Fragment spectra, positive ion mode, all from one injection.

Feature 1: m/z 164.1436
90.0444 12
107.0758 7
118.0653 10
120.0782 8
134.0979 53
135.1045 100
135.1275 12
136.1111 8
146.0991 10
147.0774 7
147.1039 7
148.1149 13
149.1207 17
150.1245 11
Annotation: C11H18N+; most likely C11H17N as [M+H]+. No structure assigned. Confidence 0.96. Retention time: 524 s.
Peaks:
136.1111 C9H14N+ loss of C2H4
134.0979 C9H12N+ loss of C2H6

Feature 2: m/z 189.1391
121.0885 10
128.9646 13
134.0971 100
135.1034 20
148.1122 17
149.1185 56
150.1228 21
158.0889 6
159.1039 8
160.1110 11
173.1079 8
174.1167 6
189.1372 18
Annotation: The ion is C12H17N2+. Confidence 0.99. Retention time: 689 s.
Peaks:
189.1372 C12H17N2+ (precursor)
173.1079 C11H13N2+ loss of CH4
160.1110 C11H14N+ loss of CH3N
148.1122 C10H14N+ loss of C2H3N
134.0971 C9H12N+ loss of C3H5N

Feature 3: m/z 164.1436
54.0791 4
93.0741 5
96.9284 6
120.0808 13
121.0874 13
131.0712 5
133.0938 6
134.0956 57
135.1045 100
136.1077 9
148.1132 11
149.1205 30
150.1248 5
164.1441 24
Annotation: C11H18N+; most likely C11H17N as [M+H]+. No structure assigned. Likely class: Pyridines and derivatives. Confidence 0.97. Retention time: 625 s.
Peaks:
164.1441 C11H18N+ (precursor)
148.1132 C10H14N+ loss of CH4
134.0956 C9H12N+ loss of C2H6
120.0808 C8H10N+ loss of C3H8

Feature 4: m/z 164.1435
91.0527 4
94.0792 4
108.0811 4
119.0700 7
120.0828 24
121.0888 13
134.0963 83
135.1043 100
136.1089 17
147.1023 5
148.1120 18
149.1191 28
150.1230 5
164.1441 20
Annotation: C11H18N+; most likely C11H17N as [M+H]+. No structure assigned. Likely class: Pyridines and derivatives. Confidence 0.98. Retention time: 721 s.
Peaks:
164.1441 C11H18N+ (precursor)
148.1120 C10H14N+ loss of CH4
134.0963 C9H12N+ loss of C2H6
108.0811 C7H10N+ loss of C4H8
91.0527 C7H7+ loss of C4H11N

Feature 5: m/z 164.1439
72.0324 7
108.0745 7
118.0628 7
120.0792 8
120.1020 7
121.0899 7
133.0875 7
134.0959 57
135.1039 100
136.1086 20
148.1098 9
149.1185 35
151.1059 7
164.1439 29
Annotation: C11H18N+; most likely C11H17N as [M+H]+. No structure assigned. Likely class: Pyridines and derivatives. Confidence 0.97. Retention time: 560 s.
Peaks:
164.1439 C11H18N+ (precursor)
134.0959 C9H12N+ loss of C2H6
120.0792 C8H10N+ loss of C3H8

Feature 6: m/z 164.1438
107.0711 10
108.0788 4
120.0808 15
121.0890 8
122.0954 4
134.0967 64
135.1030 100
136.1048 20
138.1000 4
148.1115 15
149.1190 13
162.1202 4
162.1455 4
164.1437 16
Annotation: C11H18N+; most likely C11H17N as [M+H]+. No structure assigned. Likely class: Pyridines and derivatives. Confidence 0.98. Retention time: 687 s.
Peaks:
164.1437 C11H18N+ (precursor)
148.1115 C10H14N+ loss of CH4
134.0967 C9H12N+ loss of C2H6
120.0808 C8H10N+ loss of C3H8

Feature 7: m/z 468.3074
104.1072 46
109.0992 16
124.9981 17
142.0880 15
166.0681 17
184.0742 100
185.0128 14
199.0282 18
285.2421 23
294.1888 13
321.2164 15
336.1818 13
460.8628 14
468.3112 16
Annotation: The ion is C22H47NO7P+. Likely class: Glycerophospholipids. Confidence 0.99. Retention time: 344 s.
Peaks:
468.3112 C22H47NO7P+ (precursor)
321.2164 C16H34O4P+
285.2421 C17H33O3+
142.0880 C7H12NO2+
124.9981 C2H6O4P+
109.0992 C8H13+
104.1072 C5H14NO+

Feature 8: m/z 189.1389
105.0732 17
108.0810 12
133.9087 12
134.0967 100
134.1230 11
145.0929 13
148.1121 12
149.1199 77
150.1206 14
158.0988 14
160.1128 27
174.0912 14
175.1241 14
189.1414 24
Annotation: The ion is C12H17N2+. Confidence 1.00. Retention time: 658 s.
Peaks:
175.1241 C11H15N2+ loss of CH2
160.1128 C11H14N+ loss of CH3N
148.1121 C10H14N+ loss of C2H3N
134.0967 C9H12N+ loss of C3H5N
108.0810 C7H10N+ loss of C5H7N

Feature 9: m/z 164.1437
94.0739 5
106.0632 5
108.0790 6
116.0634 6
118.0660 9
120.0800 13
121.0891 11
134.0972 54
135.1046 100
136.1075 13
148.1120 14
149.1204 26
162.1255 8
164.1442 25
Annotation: C11H18N+; most likely C11H17N as [M+H]+. No structure assigned. Likely class: Pyridines and derivatives. Confidence 0.97. Retention time: 786 s.
Peaks:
164.1442 C11H18N+ (precursor)
148.1120 C10H14N+ loss of CH4
134.0972 C9H12N+ loss of C2H6
120.0800 C8H10N+ loss of C3H8
108.0790 C7H10N+ loss of C4H8
106.0632 C7H8N+ loss of C4H10

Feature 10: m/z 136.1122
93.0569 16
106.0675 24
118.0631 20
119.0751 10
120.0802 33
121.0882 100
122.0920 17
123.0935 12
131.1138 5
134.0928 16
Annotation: The ion is C9H14N+. Likely class: Pyridines and derivatives. Confidence 1.00. Retention time: 455 s.
Peaks:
120.0802 C8H10N+ loss of CH4

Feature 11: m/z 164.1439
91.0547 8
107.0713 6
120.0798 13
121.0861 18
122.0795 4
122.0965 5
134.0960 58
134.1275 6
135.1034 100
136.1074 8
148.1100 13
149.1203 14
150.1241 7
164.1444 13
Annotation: C11H18N+; most likely C11H17N as [M+H]+. No structure assigned. Likely class: Pyridines and derivatives. Confidence 0.98. Retention time: 754 s.
Peaks:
164.1444 C11H18N+ (precursor)
134.0960 C9H12N+ loss of C2H6
122.0965 C8H12N+ loss of C3H6
120.0798 C8H10N+ loss of C3H8
91.0547 C7H7+ loss of C4H11N

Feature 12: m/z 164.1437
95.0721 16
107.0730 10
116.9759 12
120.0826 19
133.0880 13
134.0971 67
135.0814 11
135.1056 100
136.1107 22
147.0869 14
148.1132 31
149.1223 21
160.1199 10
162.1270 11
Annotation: C11H18N+; most likely C11H17N as [M+H]+. No structure assigned. Confidence 0.94. Retention time: 525 s.
Peaks:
148.1132 C10H14N+ loss of CH4
134.0971 C9H12N+ loss of C2H6
120.0826 C8H10N+ loss of C3H8

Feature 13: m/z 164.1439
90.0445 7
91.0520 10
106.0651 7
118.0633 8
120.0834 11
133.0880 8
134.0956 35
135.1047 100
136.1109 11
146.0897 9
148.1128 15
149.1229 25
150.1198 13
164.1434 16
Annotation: C11H18N+; most likely C11H17N as [M+H]+. No structure assigned. Likely class: Pyridines and derivatives. Confidence 0.97. Retention time: 526 s.
Peaks:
164.1434 C11H18N+ (precursor)
148.1128 C10H14N+ loss of CH4
134.0956 C9H12N+ loss of C2H6
106.0651 C7H8N+ loss of C4H10

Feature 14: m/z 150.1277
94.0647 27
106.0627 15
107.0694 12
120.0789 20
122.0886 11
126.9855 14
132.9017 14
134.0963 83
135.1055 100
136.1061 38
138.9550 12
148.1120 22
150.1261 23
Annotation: The ion is C10H16N+. Likely class: Pyridines and derivatives. Confidence 1.00. Retention time: 128 s.
Peaks:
150.1261 C10H16N+ (precursor)
134.0963 C9H12N+ loss of CH4
120.0789 C8H10N+ loss of C2H6
94.0647 C6H8N+ loss of C4H8

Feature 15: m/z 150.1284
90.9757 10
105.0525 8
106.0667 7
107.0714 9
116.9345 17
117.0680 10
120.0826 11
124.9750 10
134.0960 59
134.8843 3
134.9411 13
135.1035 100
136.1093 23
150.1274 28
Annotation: The ion is C10H16N+. Confidence 1.00. Retention time: 96 s.
Peaks:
150.1274 C10H16N+ (precursor)
134.0960 C9H12N+ loss of CH4
120.0826 C8H10N+ loss of C2H6
106.0667 C7H8N+ loss of C3H8

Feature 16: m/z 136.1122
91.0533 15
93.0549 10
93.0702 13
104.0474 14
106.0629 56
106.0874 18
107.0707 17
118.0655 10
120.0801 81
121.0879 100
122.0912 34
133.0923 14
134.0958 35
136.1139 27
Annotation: The ion is C9H14N+. Likely class: Pyridines and derivatives. Confidence 1.00. Retention time: 519 s.
Peaks:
136.1139 C9H14N+ (precursor)
120.0801 C8H10N+ loss of CH4
93.0702 C7H9+ loss of C2H5N
91.0533 C7H7+ loss of C2H7N

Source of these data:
Source: Acropora yongei
Instrument: maXis
Sample metadata: material: coral tissue extract; method: C18 UPLC, positive ESI, maXis Q-TOF; extract: 70% methanol
Project: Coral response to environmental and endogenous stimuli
